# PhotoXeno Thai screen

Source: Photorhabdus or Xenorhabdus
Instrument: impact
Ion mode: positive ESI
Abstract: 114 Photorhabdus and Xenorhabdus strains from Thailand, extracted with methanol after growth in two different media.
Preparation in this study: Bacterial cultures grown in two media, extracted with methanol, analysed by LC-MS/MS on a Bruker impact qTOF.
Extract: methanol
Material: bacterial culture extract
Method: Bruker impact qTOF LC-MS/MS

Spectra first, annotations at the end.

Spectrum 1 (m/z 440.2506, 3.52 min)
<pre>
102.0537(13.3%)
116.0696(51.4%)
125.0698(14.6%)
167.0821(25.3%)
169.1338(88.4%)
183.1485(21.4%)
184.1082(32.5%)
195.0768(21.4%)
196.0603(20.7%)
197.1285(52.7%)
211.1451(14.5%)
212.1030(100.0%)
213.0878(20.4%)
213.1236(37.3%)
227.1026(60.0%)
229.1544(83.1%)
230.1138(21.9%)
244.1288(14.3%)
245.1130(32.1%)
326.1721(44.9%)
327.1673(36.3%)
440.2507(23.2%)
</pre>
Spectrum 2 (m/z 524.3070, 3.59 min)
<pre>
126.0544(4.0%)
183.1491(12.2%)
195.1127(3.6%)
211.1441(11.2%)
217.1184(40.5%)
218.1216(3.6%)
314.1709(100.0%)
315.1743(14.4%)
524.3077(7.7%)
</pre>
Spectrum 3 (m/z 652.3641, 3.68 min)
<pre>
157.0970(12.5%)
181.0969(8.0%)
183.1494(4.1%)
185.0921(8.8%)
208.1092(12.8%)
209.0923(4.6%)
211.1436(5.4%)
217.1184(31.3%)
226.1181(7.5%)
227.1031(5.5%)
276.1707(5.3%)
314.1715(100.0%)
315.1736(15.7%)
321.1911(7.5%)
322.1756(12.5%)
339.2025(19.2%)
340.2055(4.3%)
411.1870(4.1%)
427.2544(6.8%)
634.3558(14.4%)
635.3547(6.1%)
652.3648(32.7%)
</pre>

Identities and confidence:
1 (440.2506): Likely formula C20H33N5O6 ([M+H]+, ion C20H34N5O6+). (p = 0.94).
Fragment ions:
440.2507 C20H34N5O6+ (precursor)
244.1288 C10H18N3O4+ loss of C10H16N2O2
229.1544 C11H21N2O3+
212.1030 C9H14N3O3+
197.1285 C10H17N2O2+
195.0768 C9H11N2O3+
184.1082 C8H14N3O2+
183.1485 C10H19N2O+
169.1338 C9H17N2O+
167.0821 C8H11N2O2+
125.0698 C6H9N2O+
116.0696 C5H10NO2+
102.0537 C4H8NO2+
2 (524.3070): Likely formula C25H41N5O7 ([M+H]+, ion C25H42N5O7+). (p = 0.99).
Possible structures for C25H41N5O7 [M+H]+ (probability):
CCC(C)C(NC(=O)C1CCCN1)C(=O)N1CCCC1C(=O)N1CCCC1C(=O)NC(C(=O)O)C(C)O (in silico) 16%
CC(C)CC(NC(=O)C1CCCN1)C(=O)N1CCCC1C(=O)N1CCCC1C(=O)NC(C(=O)O)C(C)O (in silico) 8%
other 76%
Fragment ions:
524.3077 C25H42N5O7+ (precursor)
211.1441 C11H19N2O2+
183.1491 C10H19N2O+
126.0544 C6H8NO2+
3 (652.3641): Likely formula C30H49N7O9 ([M+H]+, ion C30H50N7O9+). Class: Polypeptides.
Possible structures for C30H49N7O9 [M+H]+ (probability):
CC(C)CC(NC(=O)C1CCCN1C(=O)C(N)CCC(N)=O)C(=O)N1CCCC1C(=O)N1CCCC1C(=O)NC(C(=O)O)C(C)O (in silico) 16%
other 84%
Fragment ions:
652.3648 C30H50N7O9+ (precursor)
634.3558 C30H48N7O8+ loss of H2O
411.1870 C18H27N4O7+
226.1181 C10H16N3O3+
211.1436 C11H19N2O2+
209.0923 C10H13N2O3+
185.0921 C8H13N2O3+
183.1494 C10H19N2O+
181.0969 C9H13N2O2+
157.0970 C7H13N2O2+
